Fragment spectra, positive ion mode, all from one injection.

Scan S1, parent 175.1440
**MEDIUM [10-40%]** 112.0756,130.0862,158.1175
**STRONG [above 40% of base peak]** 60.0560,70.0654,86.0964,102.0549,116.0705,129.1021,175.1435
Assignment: The ion is C8H19N2O2+. RT = 39 s.
Peak assignments: 70.0654: C4H8N+; 86.0964: C5H12N+ (loss of C3H7NO2); 102.0549: C4H8NO2+ (loss of C4H11N); 112.0756: C6H10NO+ (loss of C2H9NO); 116.0705: C5H10NO2+ (loss of C3H9N); 129.1021: C6H13N2O+ (loss of C2H6O); 130.0862: C6H12NO2+ (loss of C2H7N); 158.1175: C8H16NO2+ (loss of NH3); 175.1435: C8H19N2O2+ precursor

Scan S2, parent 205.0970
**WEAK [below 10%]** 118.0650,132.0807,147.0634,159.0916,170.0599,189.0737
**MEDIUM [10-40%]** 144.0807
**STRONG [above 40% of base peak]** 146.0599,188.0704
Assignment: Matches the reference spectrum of Tryptophan. Formula C11H12N2O2, ion [M+H]+, structure c12ccccc1[nH]cc2CC(N)C(=O)O. Could also be O=C(O)CNCc1c[nH]c2ccccc12. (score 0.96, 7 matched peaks). RT = 39 s.
Peak assignments: 118.0650: C8H8N+ (loss of C3H5NO2); 132.0807: C9H10N+ (loss of C2H3NO2); 144.0807: C10H10N+ (loss of CH3NO2); 146.0599: C9H8NO+ (loss of C2H5NO); 159.0916: C10H11N2+ (loss of CH2O2); 170.0599: C11H8NO+ (loss of H2O + NH3); 188.0704: C11H10NO2+ (loss of NH3)

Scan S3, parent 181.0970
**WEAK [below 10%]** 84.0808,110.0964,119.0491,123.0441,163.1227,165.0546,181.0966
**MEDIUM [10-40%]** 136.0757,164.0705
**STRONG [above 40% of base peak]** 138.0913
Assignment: The ion is C9H13N2O2+. RT = 40 s.
Peak assignments: 110.0964: C7H12N+ (loss of C2HNO2); 119.0491: C8H7O+ (loss of CH6N2O); 123.0441: C7H7O2+ (loss of C2H6N2); 136.0757: C8H10NO+ (loss of CH3NO); 138.0913: C8H12NO+ (loss of HNCO); 164.0705: C9H10NO2+ (loss of NH3); 181.0966: C9H13N2O2+ precursor

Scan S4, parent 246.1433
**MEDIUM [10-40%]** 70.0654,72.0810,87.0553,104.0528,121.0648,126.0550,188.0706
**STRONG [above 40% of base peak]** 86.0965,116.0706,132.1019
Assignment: Ion C10H20N3O4+, likely [M+H]+ of C10H19N3O4; structure open. Likely class: Carboxylic acids and derivatives. RT = 45 s.
Peak assignments: 70.0654: C4H8N+; 72.0810: C4H10N+; 86.0965: C5H12N+; 87.0553: C3H7N2O+; 116.0706: C5H10NO2+; 121.0648: C8H9O+; 126.0550: C6H8NO2+; 132.1019: C6H14NO2+
Structure candidates for C10H19N3O4 [M+H]+, most likely first: Gly-Gly-Ile, CCC(C)C(NC(=O)CNC(=O)CN)C(=O)O: 0.11; Gly-Gly-Leu, CC(C)CC(NC(=O)CNC(=O)CN)C(=O)O: 0.07; other: 0.82

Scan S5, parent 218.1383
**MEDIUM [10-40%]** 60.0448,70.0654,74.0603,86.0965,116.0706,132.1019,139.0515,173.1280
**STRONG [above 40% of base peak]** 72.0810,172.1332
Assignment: The ion is C10H20NO4+. RT = 45 s.
Peak assignments: 60.0448: C2H6NO+; 70.0654: C4H8N+; 72.0810: C4H10N+; 74.0603: C3H8NO+; 86.0965: C5H12N+; 116.0706: C5H10NO2+; 132.1019: C6H14NO2+ (loss of C4H6O2); 172.1332: C9H18NO2+ (loss of CH2O2)

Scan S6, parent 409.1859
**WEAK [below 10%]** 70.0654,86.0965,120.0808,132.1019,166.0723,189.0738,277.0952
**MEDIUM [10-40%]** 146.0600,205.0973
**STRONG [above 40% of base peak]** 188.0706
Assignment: The ion is C22H25N4O4+. Likely class: Indoles and derivatives. RT = 50 s.
Peak assignments: 86.0965: C5H12N+; 132.1019: C6H14NO2+; 146.0600: C9H8NO+; 188.0706: C11H10NO2+; 205.0973: C11H13N2O2+
Structure candidates for C11H12N2O2 [2M+H]+, most likely first: Tryptophan, NC(Cc1c[nH]c2ccccc12)C(=O)O: 0.30; other: 0.70

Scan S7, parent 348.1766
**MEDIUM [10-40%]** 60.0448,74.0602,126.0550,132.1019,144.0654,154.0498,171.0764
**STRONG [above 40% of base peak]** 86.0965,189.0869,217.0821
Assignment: Ion C14H26N3O7+, likely [M+H]+ of C14H25N3O7; structure open. RT = 50 s.
Peak assignments: 60.0448: C2H6NO+; 74.0602: C3H8NO+; 86.0965: C5H12N+; 126.0550: C6H8NO2+; 132.1019: C6H14NO2+; 144.0654: C6H10NO3+; 154.0498: C7H8NO3+; 171.0764: C7H11N2O3+; 189.0869: C7H13N2O4+; 217.0821: C8H13N2O5+

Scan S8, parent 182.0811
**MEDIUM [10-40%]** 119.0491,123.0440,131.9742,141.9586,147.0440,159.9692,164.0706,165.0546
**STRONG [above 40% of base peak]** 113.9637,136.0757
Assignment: The ion is C9H12NO3+. RT = 52 s.
Peak assignments: 119.0491: C8H7O+ (loss of CH5NO2); 123.0440: C7H7O2+ (loss of C2H5NO); 136.0757: C8H10NO+ (loss of CH2O2); 147.0440: C9H7O2+ (loss of H2O + NH3); 164.0706: C9H10NO2+ (loss of H2O); 165.0546: C9H9O3+ (loss of NH3)

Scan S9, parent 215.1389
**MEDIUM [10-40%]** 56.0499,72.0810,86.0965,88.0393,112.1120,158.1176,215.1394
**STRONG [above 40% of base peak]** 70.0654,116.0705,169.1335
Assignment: Ion C10H19N2O3+, likely [M+H]+ of C10H18N2O3; structure open. Likely class: Carboxylic acids and derivatives. RT = 52 s.
Peak assignments: 56.0499: C3H6N+; 70.0654: C4H8N+; 72.0810: C4H10N+; 86.0965: C5H12N+; 88.0393: C3H6NO2+; 112.1120: C7H14N+; 116.0705: C5H10NO2+ (loss of C5H9NO); 158.1176: C8H16NO2+ (loss of C2H3NO); 169.1335: C9H17N2O+ (loss of CH2O2); 215.1394: C10H19N2O3+ precursor

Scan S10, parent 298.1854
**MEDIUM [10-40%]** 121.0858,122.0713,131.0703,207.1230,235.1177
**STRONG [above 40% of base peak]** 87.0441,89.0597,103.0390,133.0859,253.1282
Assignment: Ion C12H28NO7+, likely [M+NH4]+ of C12H24O7; structure open. Likely class: Carboxylic acids and derivatives. RT = 54 s.
Peak assignments: 87.0441: C4H7O2+; 89.0597: C4H9O2+; 103.0390: C4H7O3+; 131.0703: C6H11O3+; 133.0859: C6H13O3+; 207.1230: C9H19O5+ (loss of C3H9NO2); 235.1177: C10H19O6+ (loss of C2H9NO); 253.1282: C10H21O7+ (loss of C2H7N)
Structure candidates for C12H24O7 [M+NH4]+, most likely first: CCOC(=O)COCCOCCOCCOCCO: 0.48; other: 0.52

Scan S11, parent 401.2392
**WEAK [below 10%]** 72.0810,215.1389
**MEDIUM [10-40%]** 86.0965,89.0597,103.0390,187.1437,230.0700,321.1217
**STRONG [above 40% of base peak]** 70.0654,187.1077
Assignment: Ion C18H33N4O6+, likely [M+H]+ of C18H32N4O6; structure open. Likely class: Polypeptides. RT = 56 s.
Peak assignments: 70.0654: C4H8N+; 72.0810: C4H10N+; 86.0965: C5H12N+; 89.0597: C4H9O2+; 103.0390: C4H7O3+; 187.1077: C8H15N2O3+; 187.1437: C9H19N2O2+; 215.1389: C10H19N2O3+
Structure candidates for C18H32N4O6 [M+H]+, most likely first: CCC(C)C(NC(=O)C(N)C(C)O)C(=O)N1CCCC1C(=O)NC(C)C(=O)O (in silico): 0.08; CC(C)CC(NC(=O)C(N)C(C)O)C(=O)N1CCCC1C(=O)NC(C)C(=O)O (in silico): 0.06; other: 0.86

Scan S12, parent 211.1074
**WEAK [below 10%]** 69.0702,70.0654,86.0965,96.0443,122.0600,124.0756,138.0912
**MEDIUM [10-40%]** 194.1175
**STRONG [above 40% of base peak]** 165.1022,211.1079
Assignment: Ion C10H15N2O3+, likely [M+H]+ of C10H14N2O3; structure open. RT = 57 s.
Peak assignments: 69.0702: C5H9+; 70.0654: C4H8N+; 86.0965: C5H12N+; 96.0443: C5H6NO+; 122.0600: C7H8NO+ (loss of C3H7NO2); 124.0756: C7H10NO+ (loss of C3H5NO2); 138.0912: C8H12NO+ (loss of C2H3NO2); 165.1022: C9H13N2O+ (loss of CH2O2); 211.1079: C10H15N2O3+ precursor
Structure candidates for C10H14N2O3 [M+H]+, most likely first: Pelopurin A, O=C1C2CCCN2C(=O)C2(O)CCCN12: 0.07; 3-methyl-2-(1H-pyrrole-2-carbonylamino)butanoic acid, CC(C)C(NC(=O)c1ccc[nH]1)C(=O)O: 0.04; other: 0.89

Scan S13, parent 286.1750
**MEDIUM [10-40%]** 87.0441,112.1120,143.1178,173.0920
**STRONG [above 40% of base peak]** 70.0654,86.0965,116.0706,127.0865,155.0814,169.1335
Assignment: Ion C13H24N3O4+, likely [M+H]+ of C13H23N3O4; structure open. RT = 59 s.
Peak assignments: 70.0654: C4H8N+; 86.0965: C5H12N+; 87.0441: C4H7O2+; 112.1120: C7H14N+; 116.0706: C5H10NO2+; 127.0865: C6H11N2O+; 143.1178: C7H15N2O+; 155.0814: C7H11N2O2+; 169.1335: C9H17N2O+; 173.0920: C7H13N2O3+
Structure candidates for C13H23N3O4 [M+H]+, most likely first: Gly-Pro-Ile, CCC(C)C(NC(=O)C1CCCN1C(=O)CN)C(=O)O: 0.10; Gly-Pro-Leu, CC(C)CC(NC(=O)C1CCCN1C(=O)CN)C(=O)O: 0.10; other: 0.80

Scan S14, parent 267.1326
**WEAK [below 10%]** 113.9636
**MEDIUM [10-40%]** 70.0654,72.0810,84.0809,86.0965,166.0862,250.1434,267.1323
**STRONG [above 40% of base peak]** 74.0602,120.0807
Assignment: Tentative: H-Thr-Phe-OH (C13H18N2O4, [M+H]+), OC(=O)C(Cc1ccccc1)NC(=O)C(N)C(C)O, or a close isomer. Class: Organic acids and derivatives > Carboxylic acids and derivatives. RT = 60 s.
Peak assignments: 70.0654: C4H8N+; 72.0810: C4H10N+; 74.0602: C3H8NO+; 84.0809: C5H10N+; 86.0965: C5H12N+; 120.0807: C8H10N+; 166.0862: C9H12NO2+; 267.1323: C13H19N2O4+ precursor

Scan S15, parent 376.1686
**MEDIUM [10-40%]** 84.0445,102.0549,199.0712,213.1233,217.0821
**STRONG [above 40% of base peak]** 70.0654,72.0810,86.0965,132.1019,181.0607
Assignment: Ion C15H26N3O8+, likely [M+H]+ of C15H25N3O8; structure open. Likely class: Polypeptides. RT = 61 s.
Peak assignments: 70.0654: C4H8N+; 72.0810: C4H10N+; 84.0445: C4H6NO+; 86.0965: C5H12N+; 102.0549: C4H8NO2+; 132.1019: C6H14NO2+; 181.0607: C8H9N2O3+; 199.0712: C8H11N2O4+; 213.1233: C10H17N2O3+; 217.0821: C8H13N2O5+
Structure candidates for C15H25N3O8 [M+H]+, most likely first: Asp-Glu-Leu, CC(C)CC(NC(=O)C(CCC(=O)O)NC(=O)C(N)CC(=O)O)C(=O)O: 0.10; Asp-Glu-Ile, CCC(C)C(NC(=O)C(CCC(=O)O)NC(=O)C(N)CC(=O)O)C(=O)O: 0.07; Glu-Asp-Ile, CCC(C)C(NC(=O)C(CC(=O)O)NC(=O)C(N)CCC(=O)O)C(=O)O: 0.04; other: 0.79

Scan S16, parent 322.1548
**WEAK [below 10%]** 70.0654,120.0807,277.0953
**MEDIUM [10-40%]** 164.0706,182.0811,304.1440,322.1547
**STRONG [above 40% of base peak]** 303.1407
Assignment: Unknown. RT = 62 s

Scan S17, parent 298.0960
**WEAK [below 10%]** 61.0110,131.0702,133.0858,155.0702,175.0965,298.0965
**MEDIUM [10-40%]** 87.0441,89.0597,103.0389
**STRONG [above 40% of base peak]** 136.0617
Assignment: Formula C11H15N5O3S, ion [M+H]+. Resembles 5'-methylthioadenosine (CSCC1OC(n2cnc3c(N)ncnc32)C(O)C1O) but not peak for peak; possibly an isomer. (5-deoxyribonucleosides). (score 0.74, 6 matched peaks). RT = 63 s.
Peak assignments: 61.0110: C2H5S+; 136.0617: C5H6N5+; 298.0965: C11H16N5O3S+ precursor

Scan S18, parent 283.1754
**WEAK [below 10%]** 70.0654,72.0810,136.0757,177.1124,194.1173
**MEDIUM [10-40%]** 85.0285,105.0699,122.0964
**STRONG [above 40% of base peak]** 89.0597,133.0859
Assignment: Formula C12H26O7, ion [M+H]+. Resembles Hexaethylene glycol (OCCOCCOCCOCCOCCOCCO) but not peak for peak; possibly an isomer. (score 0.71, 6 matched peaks). RT = 63 s.
Peak assignments: 89.0597: C4H9O2+; 133.0859: C6H13O3+; 177.1124: C8H17O4+

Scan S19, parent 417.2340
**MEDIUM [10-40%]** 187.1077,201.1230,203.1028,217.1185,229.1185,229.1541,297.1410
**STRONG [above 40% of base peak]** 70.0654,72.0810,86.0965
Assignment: Ion C18H33N4O7+, likely [M+H]+ of C18H32N4O7; structure open. RT = 64 s.
Peak assignments: 70.0654: C4H8N+; 72.0810: C4H10N+; 86.0965: C5H12N+; 187.1077: C8H15N2O3+; 201.1230: C9H17N2O3+; 203.1028: C8H15N2O4+; 217.1185: C9H17N2O4+; 229.1185: C10H17N2O4+; 229.1541: C11H21N2O3+; 297.1410: C9H21N4O7+

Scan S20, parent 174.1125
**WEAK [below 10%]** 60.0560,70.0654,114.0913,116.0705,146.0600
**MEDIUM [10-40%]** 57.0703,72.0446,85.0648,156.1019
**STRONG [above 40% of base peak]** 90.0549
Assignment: Ion C8H16NO3+, likely [M+H]+ of C8H15NO3; structure open. Likely class: Carboxylic acids and derivatives. RT = 64 s.
Peak assignments: 57.0703: C4H9+; 70.0654: C4H8N+; 72.0446: C3H6NO+; 85.0648: C5H9O+ (loss of C3H7NO2); 90.0549: C3H8NO2+ (loss of C5H8O); 114.0913: C6H12NO+ (loss of C2H4O2); 116.0705: C5H10NO2+ (loss of C3H6O); 156.1019: C8H14NO2+ (loss of H2O)

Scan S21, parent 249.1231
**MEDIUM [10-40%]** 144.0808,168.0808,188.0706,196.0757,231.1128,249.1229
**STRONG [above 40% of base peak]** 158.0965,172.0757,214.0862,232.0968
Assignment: Ion C13H17N2O3+, likely [M+H]+ of C13H16N2O3; structure open. RT = 64 s.
Peak assignments: 144.0808: C10H10N+; 158.0965: C11H12N+ (loss of C2H5NO3); 168.0808: C12H10N+ (loss of CH7NO3); 172.0757: C11H10NO+ (loss of C2H7NO2); 188.0706: C11H10NO2+ (loss of C2H7NO); 196.0757: C13H10NO+ (loss of 2 H2O + NH3); 214.0862: C13H12NO2+ (loss of H2O + NH3); 231.1128: C13H15N2O2+ (loss of H2O); 232.0968: C13H14NO3+ (loss of NH3); 249.1229: C13H17N2O3+ precursor
Structure candidates for C13H16N2O3 [M+H]+, most likely first: 2-amino-3-[2-(2-hydroxyethyl)-1H-indol-3-yl]propanoic acid, NC(Cc1c(CCO)[nH]c2ccccc12)C(=O)O: 0.19; NC(CC12OCCC1Nc1ccccc12)C(=O)O: 0.03; NC(CC12CCOC1Nc1ccccc12)C(=O)O: 0.03; other: 0.75

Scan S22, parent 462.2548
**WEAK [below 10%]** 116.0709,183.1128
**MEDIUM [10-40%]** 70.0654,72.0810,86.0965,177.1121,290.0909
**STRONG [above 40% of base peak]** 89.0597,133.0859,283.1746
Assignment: The ion is C18H40NO12+. RT = 65 s.
Peak assignments: 89.0597: C4H9O2+; 133.0859: C6H13O3+; 177.1121: C8H17O4+; 283.1746: C12H27O7+

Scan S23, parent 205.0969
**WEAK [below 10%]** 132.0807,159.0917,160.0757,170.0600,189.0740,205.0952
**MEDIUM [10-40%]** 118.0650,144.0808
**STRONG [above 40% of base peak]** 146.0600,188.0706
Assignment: [M+H]+ of Tryptophan (C11H12N2O2); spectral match. NC(Cc1c[nH]c2ccccc12)C(=O)O Alternative with the same formula: O=C(O)CNCc1c[nH]c2ccccc12. Belongs to Indoles and derivatives. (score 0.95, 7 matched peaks). RT = 70 s.
Peak assignments: 118.0650: C8H8N+ (loss of C3H5NO2); 132.0807: C9H10N+ (loss of C2H3NO2); 144.0808: C10H10N+ (loss of CH3NO2); 146.0600: C9H8NO+ (loss of C2H5NO); 159.0917: C10H11N2+ (loss of CH2O2); 160.0757: C10H10NO+ (loss of CH3NO); 170.0600: C11H8NO+ (loss of H2O + NH3); 188.0706: C11H10NO2+ (loss of NH3); 205.0952: C11H13N2O2+ precursor

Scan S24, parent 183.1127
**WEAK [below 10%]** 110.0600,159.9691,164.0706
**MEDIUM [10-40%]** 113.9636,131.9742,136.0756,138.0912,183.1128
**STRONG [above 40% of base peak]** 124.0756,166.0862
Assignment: The ion is C9H15N2O2+. This ion alone may not settle the call. RT = 71 s.
Peak assignments: 110.0600: C6H8NO+ (loss of C3H7NO); 124.0756: C7H10NO+ (loss of C2H5NO); 136.0756: C8H10NO+ (loss of CH5NO); 138.0912: C8H12NO+ (loss of CH3NO); 166.0862: C9H12NO2+ (loss of NH3); 183.1128: C9H15N2O2+ precursor

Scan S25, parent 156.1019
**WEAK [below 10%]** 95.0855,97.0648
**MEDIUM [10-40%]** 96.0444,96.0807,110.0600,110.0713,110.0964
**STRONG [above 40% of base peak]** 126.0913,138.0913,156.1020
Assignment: Ion C8H14NO2+, likely [M+H]+ of C8H13NO2; structure open. RT = 82 s.
Peak assignments: 95.0855: C7H11+ (loss of CH3NO2); 96.0444: C5H6NO+ (loss of C3H8O); 96.0807: C6H10N+ (loss of C2H4O2); 97.0648: C6H9O+ (loss of C2H5NO); 110.0600: C6H8NO+ (loss of C2H6O); 110.0964: C7H12N+ (loss of CH2O2); 126.0913: C7H12NO+ (loss of CH2O); 138.0913: C8H12NO+ (loss of H2O); 156.1020: C8H14NO2+ precursor

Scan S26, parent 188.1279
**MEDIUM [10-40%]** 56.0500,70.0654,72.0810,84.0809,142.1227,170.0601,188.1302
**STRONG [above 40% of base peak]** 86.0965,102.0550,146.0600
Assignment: Ion C9H18NO3+, likely [M+H]+ of C9H17NO3; structure open. RT = 84 s.
Peak assignments: 56.0500: C3H6N+; 70.0654: C4H8N+; 72.0810: C4H10N+; 84.0809: C5H10N+; 86.0965: C5H12N+; 102.0550: C4H8NO2+ (loss of C5H10O); 142.1227: C8H16NO+ (loss of CH2O2); 188.1302: C9H18NO3+ precursor

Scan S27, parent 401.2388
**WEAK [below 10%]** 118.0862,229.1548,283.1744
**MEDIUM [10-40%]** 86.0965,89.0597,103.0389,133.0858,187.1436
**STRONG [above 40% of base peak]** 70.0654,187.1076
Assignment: Ion C18H33N4O6+, likely [M+H]+ of C18H32N4O6; structure open. RT = 87 s.
Peak assignments: 70.0654: C4H8N+; 86.0965: C5H12N+; 89.0597: C4H9O2+; 103.0389: C4H7O3+; 118.0862: C5H12NO2+; 133.0858: C6H13O3+; 187.1076: C8H15N2O3+; 187.1436: C9H19N2O2+; 229.1548: C11H21N2O3+

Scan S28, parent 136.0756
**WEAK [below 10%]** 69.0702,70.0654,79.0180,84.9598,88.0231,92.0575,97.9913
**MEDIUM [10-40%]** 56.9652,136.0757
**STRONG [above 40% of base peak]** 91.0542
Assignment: The ion is C8H10NO+. Likely class: Benzene and substituted derivatives. RT = 89 s.
Peak assignments: 69.0702: C5H9+ (loss of C3HNO); 79.0180: C5H3O+ (loss of C3H7N); 91.0542: C7H7+ (loss of CH3NO); 136.0757: C8H10NO+ precursor

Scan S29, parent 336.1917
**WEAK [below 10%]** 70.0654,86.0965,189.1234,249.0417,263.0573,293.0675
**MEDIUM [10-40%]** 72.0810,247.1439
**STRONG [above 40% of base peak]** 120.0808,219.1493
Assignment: Ion C17H26N3O4+, likely [M+H]+ of C17H25N3O4; structure open. RT = 93 s.
Peak assignments: 70.0654: C4H8N+; 72.0810: C4H10N+; 86.0965: C5H12N+; 120.0808: C8H10N+; 189.1234: C8H17N2O3+; 219.1493: C13H19N2O+; 247.1439: C14H19N2O2+ (loss of C3H7NO2)
Structure candidates for C17H25N3O4 [M+H]+, most likely first: Phe-Val-Ala, CC(NC(=O)C(NC(=O)C(N)Cc1ccccc1)C(C)C)C(=O)O: 0.45; Phe-Ala-Val, CC(NC(=O)C(N)Cc1ccccc1)C(=O)NC(C(=O)O)C(C)C: 0.08; other: 0.47

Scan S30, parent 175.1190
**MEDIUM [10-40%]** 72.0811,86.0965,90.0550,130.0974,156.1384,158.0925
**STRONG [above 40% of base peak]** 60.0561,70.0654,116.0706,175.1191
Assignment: Level 3: C6H14N4O2 | [M+H]+ | Arginine or isomer | N(CCCC(N)C(=O)O)C(=N)N. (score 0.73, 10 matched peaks). RT = 95 s.
Peak assignments: 70.0654: C4H8N+; 72.0811: C4H10N+; 116.0706: C5H10NO2+ (loss of CH5N3); 130.0974: C5H12N3O+ (loss of CH3NO); 158.0925: C6H12N3O2+ (loss of NH3); 175.1191: C6H15N4O2+ precursor

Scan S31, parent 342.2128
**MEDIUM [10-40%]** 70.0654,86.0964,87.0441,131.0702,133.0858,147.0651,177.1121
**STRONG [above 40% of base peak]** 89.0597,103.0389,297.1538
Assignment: The ion is C14H32NO8+. RT = 96 s.
Peak assignments: 87.0441: C4H7O2+; 89.0597: C4H9O2+; 103.0389: C4H7O3+; 131.0702: C6H11O3+; 133.0858: C6H13O3+; 147.0651: C6H11O4+; 177.1121: C8H17O4+; 297.1538: C12H25O8+ (loss of C2H7N)

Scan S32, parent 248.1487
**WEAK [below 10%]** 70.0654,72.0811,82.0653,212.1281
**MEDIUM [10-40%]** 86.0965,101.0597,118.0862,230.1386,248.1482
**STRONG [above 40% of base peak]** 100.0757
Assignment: Ion C11H22NO5+, likely [M+H]+ of C11H21NO5; structure open. RT = 98 s.
Peak assignments: 70.0654: C4H8N+; 72.0811: C4H10N+; 82.0653: C5H8N+; 86.0965: C5H12N+; 100.0757: C5H10NO+; 101.0597: C5H9O2+; 118.0862: C5H12NO2+; 212.1281: C11H18NO3+ (loss of 2 H2O); 230.1386: C11H20NO4+ (loss of H2O); 248.1482: C11H22NO5+ precursor
Structure candidates for C11H21NO5 [M+H]+, most likely first: 5-[(2,4-dihydroxy-3,3-dimethylbutanoyl)amino]pentanoic acid, CC(C)(CO)C(O)C(=O)NCCCCC(=O)O (in silico): 0.14; CC(O)C(=O)CCNC(=O)C(O)C(C)(C)CO: 0.03; other: 0.83

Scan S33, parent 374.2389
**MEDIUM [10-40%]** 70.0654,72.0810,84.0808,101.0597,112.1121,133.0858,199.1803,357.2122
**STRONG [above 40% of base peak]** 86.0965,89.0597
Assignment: The ion is C15H36NO9+. RT = 102 s.
Peak assignments: 89.0597: C4H9O2+; 101.0597: C5H9O2+; 133.0858: C6H13O3+; 357.2122: C15H33O9+ (loss of NH3)

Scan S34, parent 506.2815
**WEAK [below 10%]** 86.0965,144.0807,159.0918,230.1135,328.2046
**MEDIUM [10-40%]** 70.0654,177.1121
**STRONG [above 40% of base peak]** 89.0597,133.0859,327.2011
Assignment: Ion C20H44NO13+, likely [M+NH4]+ of C20H40O13; structure open. Likely class: Organooxygen compounds. RT = 103 s.
Peak assignments: 89.0597: C4H9O2+; 133.0859: C6H13O3+; 177.1121: C8H17O4+; 327.2011: C14H31O8+
Structure candidates for C20H40O13 [M+NH4]+, most likely first: OCCOCCOCCOCCOCCOCCOCCOC1OC(CO)C(O)C(O)C1O (in silico): 0.20; other: 0.80

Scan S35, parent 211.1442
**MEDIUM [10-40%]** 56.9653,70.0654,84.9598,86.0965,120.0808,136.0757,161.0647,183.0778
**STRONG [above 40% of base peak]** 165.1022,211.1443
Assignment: The ion is C11H19N2O2+. RT = 105 s.
Peak assignments: 70.0654: C4H8N+; 86.0965: C5H12N+; 120.0808: C8H10N+ (loss of C3H9NO2); 136.0757: C8H10NO+ (loss of C3H9NO); 165.1022: C9H13N2O+ (loss of C2H6O); 211.1443: C11H19N2O2+ precursor

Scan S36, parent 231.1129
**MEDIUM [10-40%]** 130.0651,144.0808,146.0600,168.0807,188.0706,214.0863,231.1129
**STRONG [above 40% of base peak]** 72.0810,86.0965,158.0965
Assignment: Formula C13H14N2O2, ion [M+H]+. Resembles Tetrahydroharman-3-carboxylic acid (CC1NC(C(=O)O)Cc2c1[nH]c1ccccc21) but not peak for peak; possibly an isomer. RT = 108 s.
Peak assignments: 130.0651: C9H8N+; 144.0808: C10H10N+ (loss of C3H5NO2); 146.0600: C9H8NO+ (loss of C4H7NO); 158.0965: C11H12N+ (loss of C2H3NO2); 168.0807: C12H10N+ (loss of CH5NO2); 188.0706: C11H10NO2+ (loss of C2H5N); 214.0863: C13H12NO2+ (loss of NH3); 231.1129: C13H15N2O2+ precursor

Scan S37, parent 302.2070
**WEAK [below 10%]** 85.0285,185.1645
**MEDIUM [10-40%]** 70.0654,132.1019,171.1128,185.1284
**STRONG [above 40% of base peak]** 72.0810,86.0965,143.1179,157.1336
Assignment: Ion C14H28N3O4+, likely [M+H]+ of C14H27N3O4; structure open. RT = 113 s.
Peak assignments: 70.0654: C4H8N+; 72.0810: C4H10N+; 85.0285: C4H5O2+; 86.0965: C5H12N+; 132.1019: C6H14NO2+; 143.1179: C7H15N2O+; 157.1336: C8H17N2O+; 171.1128: C8H15N2O2+; 185.1284: C9H17N2O2+; 185.1645: C10H21N2O+
Structure candidates for C14H27N3O4 [M+H]+, most likely first: Ala-Val-Ile, CCC(C)C(NC(=O)C(NC(=O)C(C)N)C(C)C)C(=O)O: 0.17; Ala-Val-Leu, CC(C)CC(NC(=O)C(NC(=O)C(C)N)C(C)C)C(=O)O: 0.12; other: 0.71

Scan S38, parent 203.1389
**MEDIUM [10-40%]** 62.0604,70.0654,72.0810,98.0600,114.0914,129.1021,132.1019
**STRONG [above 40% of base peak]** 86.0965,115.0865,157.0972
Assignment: The ion is C9H19N2O3+. RT = 113 s.
Peak assignments: 62.0604: C2H8NO+; 70.0654: C4H8N+; 72.0810: C4H10N+; 86.0965: C5H12N+; 98.0600: C5H8NO+; 114.0914: C6H12NO+ (loss of C3H7NO2); 115.0865: C5H11N2O+ (loss of C4H8O2); 129.1021: C6H13N2O+ (loss of C3H6O2); 132.1019: C6H14NO2+ (loss of C3H5NO); 157.0972: C7H13N2O2+ (loss of C2H6O)

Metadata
Organism or sample type: Homo sapiens
MS platform: Q Exactive
Study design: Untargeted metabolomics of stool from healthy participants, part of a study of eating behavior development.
Material: stool
Method: C18 RP-UHPLC, Q Exactive, positive mode
Extract: ethanol-water (9:1)
Clinical group: healthy
Title: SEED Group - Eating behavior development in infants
Tags: Metabolomics
MassIVE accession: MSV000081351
